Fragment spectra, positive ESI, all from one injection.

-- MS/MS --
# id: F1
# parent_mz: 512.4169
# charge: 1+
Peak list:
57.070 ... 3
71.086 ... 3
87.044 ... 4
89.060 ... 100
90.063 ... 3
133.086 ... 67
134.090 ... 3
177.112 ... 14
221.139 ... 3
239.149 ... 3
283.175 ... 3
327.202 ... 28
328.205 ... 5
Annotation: Ion C26H58NO8+, likely [M+NH4]+ of C26H54O8; structure open. (p = 0.96). Eluted at 5.9 min.
Fragment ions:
89.060 = C4H9O2+
133.086 = C6H13O3+
177.112 = C8H17O4+
327.202 = C14H31O8+
Chance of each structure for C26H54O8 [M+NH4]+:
Dodecylheptaglycol, CCCCCCCCCCCCOCCOCCOCCOCCOCCOCCOCCO: 0.30
CCCCCCCCCCC(C)OCCOCCOCCOCCOCCOCCOCCO (in silico): 0.05
other: 0.65

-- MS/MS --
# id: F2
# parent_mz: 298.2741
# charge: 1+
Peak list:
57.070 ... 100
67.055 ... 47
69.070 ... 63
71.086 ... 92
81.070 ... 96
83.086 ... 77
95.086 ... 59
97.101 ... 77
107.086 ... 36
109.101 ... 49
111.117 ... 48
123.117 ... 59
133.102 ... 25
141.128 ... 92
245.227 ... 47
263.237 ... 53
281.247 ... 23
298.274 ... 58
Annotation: Ion formula C18H36NO2+; adduct and structure open. Likely class: Fatty Acyls. (p = 1.00). Eluted at 5.6 min.
Fragment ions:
57.070 = C4H9+
67.055 = C5H7+
69.070 = C5H9+
71.086 = C5H11+
81.070 = C6H9+
83.086 = C6H11+
95.086 = C7H11+
97.101 = C7H13+
107.086 = C8H11+
109.101 = C8H13+
111.117 = C8H15+
123.117 = C9H15+
133.102 = C10H13+
141.128 = C9H17O+
245.227 = C18H29+ (loss of 2 H2O + NH3)
263.237 = C18H31O+ (loss of H2O + NH3)
281.247 = C18H33O2+ (loss of NH3)
298.274 = precursor

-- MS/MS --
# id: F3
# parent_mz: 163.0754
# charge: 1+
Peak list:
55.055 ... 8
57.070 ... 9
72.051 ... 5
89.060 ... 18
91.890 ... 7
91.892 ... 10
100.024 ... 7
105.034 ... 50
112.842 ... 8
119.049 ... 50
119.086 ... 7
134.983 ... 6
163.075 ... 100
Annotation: Ion formula C10H11O2+; adduct and structure open. (p = 0.97). Eluted at 5.3 min.
Fragment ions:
55.055 = C4H7+
105.034 = C7H5O+ (loss of C3H6O)
119.049 = C8H7O+ (loss of C2H4O)
119.086 = C9H11+ (loss of CO2)
163.075 = precursor

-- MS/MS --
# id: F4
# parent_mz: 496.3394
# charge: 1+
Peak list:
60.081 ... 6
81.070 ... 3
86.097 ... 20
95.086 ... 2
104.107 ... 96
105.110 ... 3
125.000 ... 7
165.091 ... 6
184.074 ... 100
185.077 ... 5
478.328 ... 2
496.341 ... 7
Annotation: [M+H]+ of LPC 16:0, C24H50NO7P (rule-based lipid annotation). Eluted at 5.4 min.
Fragment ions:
60.081 = C3H10N+
86.097 = C5H12N+
104.107 = C5H14NO+
125.000 = C2H6O4P+
165.091 = C10H13O2+
184.074 = C5H15NO4P+
496.341 = precursor

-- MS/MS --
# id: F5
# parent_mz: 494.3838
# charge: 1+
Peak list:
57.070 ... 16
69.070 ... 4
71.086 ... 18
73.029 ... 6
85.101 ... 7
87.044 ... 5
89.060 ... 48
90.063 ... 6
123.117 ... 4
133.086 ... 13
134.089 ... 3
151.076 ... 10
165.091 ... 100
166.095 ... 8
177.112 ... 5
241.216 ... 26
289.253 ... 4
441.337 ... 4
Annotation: Ion C29H52NO5+, likely [M+NH4]+ of C29H48O5; structure open. Likely class: Prenol lipids. This ion alone may not settle the call. (p = 0.90). Eluted at 5.9 min.
Fragment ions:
57.070 = C4H9+
71.086 = C5H11+
73.029 = C3H5O2+
85.101 = C6H13+
87.044 = C4H7O2+
151.076 = C9H11O2+
165.091 = C10H13O2+
241.216 = C15H29O2+
289.253 = C20H33O+

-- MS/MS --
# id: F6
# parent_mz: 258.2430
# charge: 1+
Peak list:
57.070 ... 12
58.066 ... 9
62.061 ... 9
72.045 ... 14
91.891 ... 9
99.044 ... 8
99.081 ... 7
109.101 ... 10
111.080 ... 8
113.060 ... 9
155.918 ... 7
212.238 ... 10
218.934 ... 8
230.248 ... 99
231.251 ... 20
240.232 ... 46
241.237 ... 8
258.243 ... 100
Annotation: Ion C15H32NO2+, likely [M+H]+ of C15H31NO2; structure open. (p = 0.88). Eluted at 5.4 min.
Fragment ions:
57.070 = C4H9+
58.066 = C3H8N+
62.061 = C2H8NO+
72.045 = C3H6NO+
99.044 = C5H7O2+
99.081 = C6H11O+
109.101 = C8H13+
111.080 = C7H11O+
113.060 = C6H9O2+
212.238 = C14H30N+ (loss of CH2O2)
230.248 = C14H32NO+ (loss of CO)
240.232 = C15H30NO+ (loss of H2O)
258.243 = precursor

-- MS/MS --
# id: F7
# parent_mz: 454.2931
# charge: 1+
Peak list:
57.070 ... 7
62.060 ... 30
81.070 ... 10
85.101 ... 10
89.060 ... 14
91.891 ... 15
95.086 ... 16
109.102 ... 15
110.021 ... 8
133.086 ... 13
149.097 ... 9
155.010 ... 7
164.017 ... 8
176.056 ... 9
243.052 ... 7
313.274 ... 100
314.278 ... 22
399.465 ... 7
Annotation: lysophosphatidylethanolamine; LPE 16:0; C21H44NO7P; [M+H]+. The spectrum gives chain length, not branching or attachment site. Eluted at 5.3 min.
Fragment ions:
57.070 = C4H9+
62.060 = C2H8NO+
81.070 = C6H9+
85.101 = C6H13+
89.060 = C4H9O2+
95.086 = C7H11+
109.102 = C8H13+
133.086 = C6H13O3+
149.097 = C10H13O+
155.010 = C3H8O5P+
313.274 = C19H37O3+

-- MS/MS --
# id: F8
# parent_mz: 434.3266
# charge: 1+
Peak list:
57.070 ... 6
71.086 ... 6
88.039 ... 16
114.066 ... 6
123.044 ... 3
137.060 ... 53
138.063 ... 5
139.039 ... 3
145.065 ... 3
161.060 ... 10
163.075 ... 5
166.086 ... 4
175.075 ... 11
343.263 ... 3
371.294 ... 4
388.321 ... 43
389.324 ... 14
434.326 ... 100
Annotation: Ion formula C26H44NO4+; adduct and structure open. (p = 0.99). Eluted at 5.2 min.
Fragment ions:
57.070 = C4H9+
71.086 = C5H11+
88.039 = C3H6NO2+
123.044 = C7H7O2+
137.060 = C8H9O2+
139.039 = C7H7O3+
145.065 = C10H9O+
161.060 = C10H9O2+
163.075 = C10H11O2+
166.086 = C9H12NO2+
175.075 = C11H11O2+
343.263 = C23H35O2+ (loss of C3H9NO2)
371.294 = C25H39O2+ (loss of CH5NO2)
388.321 = C25H42NO2+ (loss of CH2O2)
434.326 = precursor

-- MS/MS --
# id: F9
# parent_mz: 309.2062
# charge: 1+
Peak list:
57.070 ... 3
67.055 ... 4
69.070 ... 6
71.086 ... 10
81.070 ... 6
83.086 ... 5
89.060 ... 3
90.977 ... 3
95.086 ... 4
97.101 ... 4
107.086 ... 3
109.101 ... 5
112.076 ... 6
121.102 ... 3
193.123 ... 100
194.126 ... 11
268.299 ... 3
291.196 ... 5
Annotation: Ion C18H29O4+, likely [M+H]+ of C18H28O4; structure open. (p = 0.84). Eluted at 5.3 min.
Fragment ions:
69.070 = C5H9+
71.086 = C5H11+
81.070 = C6H9+
83.086 = C6H11+
95.086 = C7H11+
109.101 = C8H13+
193.123 = C12H17O2+
291.196 = C18H27O3+ (loss of H2O)

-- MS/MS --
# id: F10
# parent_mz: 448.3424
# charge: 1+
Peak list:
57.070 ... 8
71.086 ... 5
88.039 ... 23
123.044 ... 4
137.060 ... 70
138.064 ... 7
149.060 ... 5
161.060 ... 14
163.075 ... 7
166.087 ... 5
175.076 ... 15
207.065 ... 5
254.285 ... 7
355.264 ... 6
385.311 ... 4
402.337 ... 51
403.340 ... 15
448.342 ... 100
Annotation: Ion formula C27H46NO4+; adduct and structure open. (p = 0.98). Eluted at 5.4 min.
Fragment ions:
57.070 = C4H9+
71.086 = C5H11+
88.039 = C3H6NO2+
123.044 = C7H7O2+
137.060 = C8H9O2+
149.060 = C9H9O2+
161.060 = C10H9O2+
163.075 = C10H11O2+
166.087 = C9H12NO2+
175.076 = C11H11O2+
207.065 = C11H11O4+
254.285 = C17H36N+
355.264 = C24H35O2+ (loss of C3H11NO2)
385.311 = C26H41O2+ (loss of CH5NO2)
402.337 = C26H44NO2+ (loss of CH2O2)
448.342 = precursor

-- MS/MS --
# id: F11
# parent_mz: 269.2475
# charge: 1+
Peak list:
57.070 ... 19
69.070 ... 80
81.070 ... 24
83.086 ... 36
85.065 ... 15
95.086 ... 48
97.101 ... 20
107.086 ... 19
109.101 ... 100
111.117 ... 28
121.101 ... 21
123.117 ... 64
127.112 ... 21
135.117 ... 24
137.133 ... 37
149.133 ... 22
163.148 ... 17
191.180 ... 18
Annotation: Ion C17H33O2+, likely [M+H]+ of C17H32O2; structure open. (p = 0.86). Eluted at 5.7 min.
Fragment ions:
57.070 = C4H9+
69.070 = C5H9+
81.070 = C6H9+
83.086 = C6H11+
85.065 = C5H9O+
95.086 = C7H11+
97.101 = C7H13+
107.086 = C8H11+
109.101 = C8H13+
111.117 = C8H15+
121.101 = C9H13+
123.117 = C9H15+
127.112 = C8H15O+
135.117 = C10H15+
137.133 = C10H17+
191.180 = C14H23+ (loss of C3H10O2)
Chance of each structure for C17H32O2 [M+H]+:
CC(O)CC1C(C)(O)CCC2C(C)(C)CCCC21C: 0.16
other: 0.84

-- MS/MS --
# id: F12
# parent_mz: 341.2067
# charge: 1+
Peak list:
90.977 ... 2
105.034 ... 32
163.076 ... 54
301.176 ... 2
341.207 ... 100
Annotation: Not annotated. Eluted at 5.8 min.

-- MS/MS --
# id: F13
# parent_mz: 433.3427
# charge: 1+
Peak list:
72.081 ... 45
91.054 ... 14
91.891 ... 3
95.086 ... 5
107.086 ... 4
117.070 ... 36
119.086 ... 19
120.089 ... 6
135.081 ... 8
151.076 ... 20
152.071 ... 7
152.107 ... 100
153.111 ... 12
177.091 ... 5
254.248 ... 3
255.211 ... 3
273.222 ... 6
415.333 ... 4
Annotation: Ion C26H45N2O3+, likely [M+H]+ of C26H44N2O3; structure open. (p = 0.88). Eluted at 5.9 min.
Fragment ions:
72.081 = C4H10N+
91.054 = C7H7+
95.086 = C7H11+
117.070 = C9H9+
119.086 = C9H11+
135.081 = C9H11O+
151.076 = C9H11O2+
152.071 = C8H10NO2+
152.107 = C9H14NO+
177.091 = C11H13O2+
273.222 = C19H29O+
415.333 = C26H43N2O2+ (loss of H2O)
Chance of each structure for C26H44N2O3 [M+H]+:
CCCCCCCCCCCC(=O)NC(C(=O)NC(CO)Cc1ccccc1)C(C)C (in silico): 0.22
other: 0.78

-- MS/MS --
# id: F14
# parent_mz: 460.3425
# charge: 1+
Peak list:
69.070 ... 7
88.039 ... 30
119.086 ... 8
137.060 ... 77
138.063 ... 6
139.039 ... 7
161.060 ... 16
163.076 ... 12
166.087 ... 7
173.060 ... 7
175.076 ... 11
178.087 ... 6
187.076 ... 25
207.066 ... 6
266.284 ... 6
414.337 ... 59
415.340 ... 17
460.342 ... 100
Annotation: Ion formula C28H46NO4+; adduct and structure open. (p = 0.96). Eluted at 5.4 min.
Fragment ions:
69.070 = C5H9+
88.039 = C3H6NO2+
119.086 = C9H11+
137.060 = C8H9O2+
139.039 = C7H7O3+
161.060 = C10H9O2+
163.076 = C10H11O2+
166.087 = C9H12NO2+
173.060 = C11H9O2+
175.076 = C11H11O2+
178.087 = C10H12NO2+
187.076 = C12H11O2+
207.066 = C11H11O4+
266.284 = C18H36N+
414.337 = C27H44NO2+ (loss of CH2O2)
460.342 = precursor

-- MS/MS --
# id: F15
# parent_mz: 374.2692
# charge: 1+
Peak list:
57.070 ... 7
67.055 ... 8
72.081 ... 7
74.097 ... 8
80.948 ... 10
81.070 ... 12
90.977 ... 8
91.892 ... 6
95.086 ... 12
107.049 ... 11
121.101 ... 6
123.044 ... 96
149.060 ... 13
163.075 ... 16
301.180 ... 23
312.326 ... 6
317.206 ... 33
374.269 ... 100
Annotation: Ion formula C23H36NO3+; adduct and structure open. Likely class: Phenols. (p = 1.00). Eluted at 5.4 min.
Fragment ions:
57.070 = C4H9+
67.055 = C5H7+
72.081 = C4H10N+
74.097 = C4H12N+
81.070 = C6H9+
95.086 = C7H11+
107.049 = C7H7O+
121.101 = C9H13+
123.044 = C7H7O2+
149.060 = C9H9O2+
163.075 = C10H11O2+
301.180 = C19H25O3+ (loss of C4H11N)
374.269 = precursor

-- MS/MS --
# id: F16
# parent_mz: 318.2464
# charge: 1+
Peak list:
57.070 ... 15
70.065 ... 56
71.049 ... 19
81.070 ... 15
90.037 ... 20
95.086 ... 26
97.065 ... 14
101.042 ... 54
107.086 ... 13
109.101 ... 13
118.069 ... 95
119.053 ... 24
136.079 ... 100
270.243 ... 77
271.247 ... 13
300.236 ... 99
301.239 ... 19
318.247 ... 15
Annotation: Ion C17H36NO2S+, likely [M+H]+ of C17H35NO2S; structure open. (p = 0.97). Eluted at 5.4 min.
Fragment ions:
57.070 = C4H9+
70.065 = C4H8N+
71.049 = C4H7O+
81.070 = C6H9+
90.037 = C3H8NS+
95.086 = C7H11+
97.065 = C6H9O+
101.042 = C5H9S+
107.086 = C8H11+
109.101 = C8H13+
118.069 = C5H12NS+
119.053 = C5H11OS+
136.079 = C5H14NOS+
270.243 = C16H32NO2+ (loss of CH4S)
300.236 = C17H34NOS+ (loss of H2O)
318.247 = precursor
Chance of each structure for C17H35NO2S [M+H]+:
N-(1-hydroxy-4-methylsulfanylbutan-2-yl)dodecanamide, CCCCCCCCCCCC(=O)NC(CO)CCSC: 0.23
other: 0.77

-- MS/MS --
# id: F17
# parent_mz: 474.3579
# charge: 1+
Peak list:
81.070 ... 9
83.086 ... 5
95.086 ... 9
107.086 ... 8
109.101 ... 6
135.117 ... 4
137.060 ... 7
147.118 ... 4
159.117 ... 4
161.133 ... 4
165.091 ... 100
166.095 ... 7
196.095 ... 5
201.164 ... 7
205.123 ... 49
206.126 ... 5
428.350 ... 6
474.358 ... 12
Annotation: Ion formula C29H48NO4+; adduct and structure open. Likely class: Prenol lipids. (p = 0.99). Eluted at 5.7 min.
Fragment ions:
81.070 = C6H9+
83.086 = C6H11+
95.086 = C7H11+
107.086 = C8H11+
109.101 = C8H13+
135.117 = C10H15+
137.060 = C8H9O2+
165.091 = C10H13O2+
201.164 = C15H21+
205.123 = C13H17O2+
474.358 = precursor

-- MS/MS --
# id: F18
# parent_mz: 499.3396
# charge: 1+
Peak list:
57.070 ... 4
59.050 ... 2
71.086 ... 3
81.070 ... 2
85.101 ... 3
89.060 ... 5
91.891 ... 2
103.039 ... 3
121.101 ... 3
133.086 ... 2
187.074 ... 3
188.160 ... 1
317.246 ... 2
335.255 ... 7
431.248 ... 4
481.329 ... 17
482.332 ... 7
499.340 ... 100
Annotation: Ion C29H48NaO5+, likely [M+Na]+ of C29H48O5; structure open. Likely class: Prenol lipids. (p = 0.92). Eluted at 5.9 min.
Fragment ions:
57.070 = C4H9+
59.050 = C3H7O+
71.086 = C5H11+
81.070 = C6H9+
85.101 = C6H13+
103.039 = C4H7O3+
121.101 = C9H13+
187.074 = C10H12NaO2+
317.246 = C19H34NaO2+
335.255 = C19H36NaO3+
481.329 = C29H46NaO4+ (loss of H2O)
499.340 = precursor
Chance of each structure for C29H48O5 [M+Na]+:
CC1=C(C)C(=O)C(CCC(C)(O)CCCC(C)CCCC(C)CCCC(C)C(=O)O)=C(C)C1=O: 0.21
Cc1c(C)c2c(c(C)c1O)CCC(C)(CCCC(C)CCCC(C)(O)CCCC(C)C(=O)O)O2 (in silico): 0.09
other: 0.70

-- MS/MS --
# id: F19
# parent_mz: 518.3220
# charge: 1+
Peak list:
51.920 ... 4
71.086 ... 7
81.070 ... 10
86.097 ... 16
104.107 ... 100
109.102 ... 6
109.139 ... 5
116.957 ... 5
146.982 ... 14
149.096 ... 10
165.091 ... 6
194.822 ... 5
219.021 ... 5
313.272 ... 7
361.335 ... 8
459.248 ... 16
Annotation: Tentative: LPC 16:0 (C24H50NO7P, [M+Na]+). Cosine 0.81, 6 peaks. Eluted at 5.3 min.
Fragment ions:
71.086 = C5H11+
86.097 = C5H12N+
104.107 = C5H14NO+
146.982 = C2H5NaO4P+
459.248 = C21H41NaO7P+ (loss of C3H9N)

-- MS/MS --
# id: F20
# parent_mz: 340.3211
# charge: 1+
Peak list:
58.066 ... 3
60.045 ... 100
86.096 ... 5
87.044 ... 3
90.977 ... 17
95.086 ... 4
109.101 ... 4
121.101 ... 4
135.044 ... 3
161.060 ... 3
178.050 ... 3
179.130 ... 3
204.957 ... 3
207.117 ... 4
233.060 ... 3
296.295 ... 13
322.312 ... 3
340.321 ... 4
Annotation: Ion formula C21H42NO2+; adduct and structure open. (p = 0.99). Eluted at 5.5 min.
Fragment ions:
60.045 = C2H6NO+
86.096 = C5H12N+
109.101 = C8H13+
296.295 = C19H38NO+ (loss of C2H4O)
340.321 = precursor

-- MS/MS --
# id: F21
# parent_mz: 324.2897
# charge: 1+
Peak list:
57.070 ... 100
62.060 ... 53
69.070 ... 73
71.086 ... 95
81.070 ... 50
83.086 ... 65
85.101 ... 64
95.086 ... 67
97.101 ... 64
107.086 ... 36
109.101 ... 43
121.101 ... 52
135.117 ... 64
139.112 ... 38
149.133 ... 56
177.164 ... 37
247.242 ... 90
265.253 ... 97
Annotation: Level 3: NAE 18:2 | C20H37NO2 | [M+H]+. Eluted at 6.0 min.
Fragment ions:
57.070 = C4H9+
62.060 = C2H8NO+
69.070 = C5H9+
71.086 = C5H11+
81.070 = C6H9+
83.086 = C6H11+
85.101 = C6H13+
95.086 = C7H11+
97.101 = C7H13+
107.086 = C8H11+
109.101 = C8H13+
121.101 = C9H13+
135.117 = C10H15+
139.112 = C9H15O+
149.133 = C11H17+
177.164 = C13H21+
247.242 = C18H31+ (loss of C2H7NO2)
265.253 = C18H33O+ (loss of C2H5NO)

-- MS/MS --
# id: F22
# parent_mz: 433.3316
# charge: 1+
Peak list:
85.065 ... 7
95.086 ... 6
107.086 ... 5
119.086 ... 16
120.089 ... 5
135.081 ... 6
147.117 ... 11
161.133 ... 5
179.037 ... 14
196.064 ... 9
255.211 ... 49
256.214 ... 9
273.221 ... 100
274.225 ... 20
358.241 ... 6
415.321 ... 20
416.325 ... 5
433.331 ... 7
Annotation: Ion formula C27H45O4+; adduct and structure open. (p = 1.00). Eluted at 5.8 min.
Fragment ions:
85.065 = C5H9O+
95.086 = C7H11+
107.086 = C8H11+
119.086 = C9H11+
135.081 = C9H11O+
147.117 = C11H15+
161.133 = C12H17+
255.211 = C19H27+
273.221 = C19H29O+
415.321 = C27H43O3+ (loss of H2O)
433.331 = precursor

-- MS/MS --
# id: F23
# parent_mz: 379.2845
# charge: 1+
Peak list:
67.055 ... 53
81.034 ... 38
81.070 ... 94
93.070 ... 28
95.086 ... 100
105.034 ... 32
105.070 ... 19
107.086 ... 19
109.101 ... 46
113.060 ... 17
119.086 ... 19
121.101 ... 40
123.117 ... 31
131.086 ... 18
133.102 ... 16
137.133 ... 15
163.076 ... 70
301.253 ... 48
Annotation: Ion C23H39O4+, likely [M+H]+ of C23H38O4; structure open. (p = 0.81). Eluted at 5.5 min.
Fragment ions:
67.055 = C5H7+
81.034 = C5H5O+
81.070 = C6H9+
93.070 = C7H9+
95.086 = C7H11+
105.034 = C7H5O+
105.070 = C8H9+
107.086 = C8H11+
109.101 = C8H13+
113.060 = C6H9O2+
119.086 = C9H11+
121.101 = C9H13+
123.117 = C9H15+
131.086 = C10H11+
133.102 = C10H13+
137.133 = C10H17+
163.076 = C10H11O2+
301.253 = C21H33O+ (loss of C2H6O3)
Chance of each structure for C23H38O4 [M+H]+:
Persenone A, CCCCCC=CCC=CCCCCCC=CC(=O)CC(O)COC(C)=O: 0.18
other: 0.82

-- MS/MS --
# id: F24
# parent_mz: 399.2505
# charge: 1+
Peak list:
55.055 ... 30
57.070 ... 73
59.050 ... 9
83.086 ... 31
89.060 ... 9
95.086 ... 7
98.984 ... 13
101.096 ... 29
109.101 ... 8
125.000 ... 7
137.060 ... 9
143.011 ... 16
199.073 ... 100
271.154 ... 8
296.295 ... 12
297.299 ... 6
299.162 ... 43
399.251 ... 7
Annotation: C18H39O7P, seen as [M+H]+; assigned to Tri(butoxyethyl)phosphate, CCCCOCCOP(=O)(OCCOCCCC)OCCOCCCC. Likely class: Organic phosphoric acids and derivatives. (p = 0.94). Eluted at 5.6 min.
Fragment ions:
55.055 = C4H7+
57.070 = C4H9+ from *CCCC
59.050 = C3H7O+
83.086 = C6H11+
89.060 = C4H9O2+
95.086 = C7H11+
98.984 = H4O4P+
101.096 = C6H13O+ from *CCOCCCC
109.101 = C8H13+
125.000 = C2H6O4P+
137.060 = C8H9O2+
143.011 = C2H8O5P+
199.073 = C6H16O5P+
299.162 = C12H28O6P+ from *OP(=O)(OCCOCCCC)OCCOCCCC
399.251 = precursor
Chance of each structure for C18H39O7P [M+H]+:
Tri(butoxyethyl)phosphate, CCCCOCCOP(=O)(OCCOCCCC)OCCOCCCC: 0.94
other: 0.06

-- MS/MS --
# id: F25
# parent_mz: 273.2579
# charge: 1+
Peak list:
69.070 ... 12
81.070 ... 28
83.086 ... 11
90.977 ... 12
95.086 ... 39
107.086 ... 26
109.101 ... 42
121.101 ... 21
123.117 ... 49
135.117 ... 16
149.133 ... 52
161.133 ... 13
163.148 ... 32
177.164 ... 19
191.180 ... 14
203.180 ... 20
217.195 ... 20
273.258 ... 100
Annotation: Ion formula C20H33+; adduct and structure open. (p = 1.00). Eluted at 5.9 min.
Fragment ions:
69.070 = C5H9+
81.070 = C6H9+
83.086 = C6H11+
95.086 = C7H11+
107.086 = C8H11+
109.101 = C8H13+
121.101 = C9H13+
123.117 = C9H15+
135.117 = C10H15+
149.133 = C11H17+
161.133 = C12H17+
163.148 = C12H19+
177.164 = C13H21+ (loss of C7H12)
191.180 = C14H23+ (loss of C6H10)
203.180 = C15H23+ (loss of C5H10)
217.195 = C16H25+ (loss of C4H8)
273.258 = precursor

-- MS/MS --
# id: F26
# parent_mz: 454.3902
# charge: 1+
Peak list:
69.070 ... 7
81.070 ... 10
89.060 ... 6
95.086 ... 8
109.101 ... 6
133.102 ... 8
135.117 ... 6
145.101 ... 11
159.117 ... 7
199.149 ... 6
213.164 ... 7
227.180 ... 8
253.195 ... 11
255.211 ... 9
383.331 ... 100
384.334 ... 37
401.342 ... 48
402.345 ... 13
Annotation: [M+NH4]+ of C27H48O4: 5beta-cholestane-3alpha,7alpha,12alpha,26-tetrol, CC(CO)CCCC(C)C1CCC2C3C(O)CC4CC(O)CCC4(C)C3CC(O)C12C, or an isomer much like it. Likely class: Steroids and steroid derivatives. (p = 0.92). Eluted at 5.2 min.
Fragment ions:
69.070 = C5H9+
81.070 = C6H9+
95.086 = C7H11+
109.101 = C8H13+
133.102 = C10H13+
135.117 = C10H15+
145.101 = C11H13+
159.117 = C12H15+
199.149 = C15H19+
213.164 = C16H21+
227.180 = C17H23+
383.331 = C27H43O+ (loss of H9NO3)
401.342 = C27H45O2+ (loss of 2 H2O + NH3)
Chance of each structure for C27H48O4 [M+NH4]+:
5beta-cholestane-3alpha,7alpha,12alpha,26-tetrol, CC(CO)CCCC(C)C1CCC2C3C(O)CC4CC(O)CCC4(C)C3CC(O)C12C: 0.41
5beta-Cholestane-3alpha,7alpha,12alpha,23-tetrol, CC(C)CC(O)CC(C)C1CCC2C3C(O)CC4CC(O)CCC4(C)C3CC(O)C12C: 0.05
Cholestane-3,7,12,25-tetrol, CC(CCCC(C)(C)O)C1CCC2C3C(O)CC4CC(O)CCC4(C)C3CC(O)C12C: 0.04
5alpha-Cholestane-3alpha,7alpha,16alpha,26-tetrol, CC(CO)CCCC(C)C1C(O)CC2C3C(O)CC4CC(O)CCC4(C)C3CCC21C: 0.04
5beta-cholestane-3alpha,7alpha,12alpha,24-tetrol, CC(C)C(O)CCC(C)C1CCC2C3C(O)CC4CC(O)CCC4(C)C3CC(O)C12C: 0.03
other: 0.43

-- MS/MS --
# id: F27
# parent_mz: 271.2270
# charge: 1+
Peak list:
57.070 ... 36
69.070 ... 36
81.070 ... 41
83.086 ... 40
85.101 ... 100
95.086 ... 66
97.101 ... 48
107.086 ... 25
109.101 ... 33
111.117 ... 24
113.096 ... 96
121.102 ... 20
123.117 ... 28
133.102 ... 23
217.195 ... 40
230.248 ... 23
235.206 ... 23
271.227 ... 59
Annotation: Ion C16H31O3+, likely [M+H]+ of C16H30O3; structure open. Likely class: Fatty Acyls. (p = 0.95). Eluted at 5.5 min.
Fragment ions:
57.070 = C4H9+
69.070 = C5H9+
81.070 = C6H9+
83.086 = C6H11+
85.101 = C6H13+
95.086 = C7H11+
97.101 = C7H13+
107.086 = C8H11+
109.101 = C8H13+
111.117 = C8H15+
113.096 = C7H13O+
121.102 = C9H13+
123.117 = C9H15+
133.102 = C10H13+
217.195 = C16H25+ (loss of 3 H2O)
235.206 = C16H27O+ (loss of 2 H2O)
271.227 = precursor
Chance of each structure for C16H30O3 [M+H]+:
10-keto palmitic acid, CCCCCCC(=O)CCCCCCCCC(=O)O: 0.30
other: 0.70

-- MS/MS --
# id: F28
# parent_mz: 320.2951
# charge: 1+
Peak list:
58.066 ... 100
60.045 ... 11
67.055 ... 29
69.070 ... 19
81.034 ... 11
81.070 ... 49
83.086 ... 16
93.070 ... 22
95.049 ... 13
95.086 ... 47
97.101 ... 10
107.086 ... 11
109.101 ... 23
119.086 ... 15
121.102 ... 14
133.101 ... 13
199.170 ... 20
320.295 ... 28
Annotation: Ion formula C21H38NO+; adduct and structure open. (p = 0.98). Eluted at 5.2 min.
Fragment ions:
58.066 = C3H8N+
60.045 = C2H6NO+
67.055 = C5H7+
69.070 = C5H9+
81.034 = C5H5O+
81.070 = C6H9+
83.086 = C6H11+
93.070 = C7H9+
95.049 = C6H7O+
95.086 = C7H11+
97.101 = C7H13+
107.086 = C8H11+
109.101 = C8H13+
119.086 = C9H11+
121.102 = C9H13+
133.101 = C10H13+
320.295 = precursor

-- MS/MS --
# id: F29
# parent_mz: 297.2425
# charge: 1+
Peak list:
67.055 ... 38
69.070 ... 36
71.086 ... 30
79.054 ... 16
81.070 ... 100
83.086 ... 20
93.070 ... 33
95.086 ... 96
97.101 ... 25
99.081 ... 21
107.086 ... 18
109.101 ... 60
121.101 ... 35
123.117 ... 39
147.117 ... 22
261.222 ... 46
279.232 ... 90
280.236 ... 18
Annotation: Ion formula C18H33O3+; adduct and structure open. (p = 1.00). Eluted at 5.8 min.
Fragment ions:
67.055 = C5H7+
69.070 = C5H9+
71.086 = C5H11+
79.054 = C6H7+
81.070 = C6H9+
83.086 = C6H11+
93.070 = C7H9+
95.086 = C7H11+
97.101 = C7H13+
99.081 = C6H11O+
107.086 = C8H11+
109.101 = C8H13+
121.101 = C9H13+
123.117 = C9H15+
147.117 = C11H15+
261.222 = C18H29O+ (loss of 2 H2O)
279.232 = C18H31O2+ (loss of H2O)

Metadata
Source: Homo sapiens
Mass spectrometer: Q Exactive
Study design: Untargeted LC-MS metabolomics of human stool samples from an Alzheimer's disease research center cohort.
Material: stool
Project: U19 Stanford ADRC Samples
Repository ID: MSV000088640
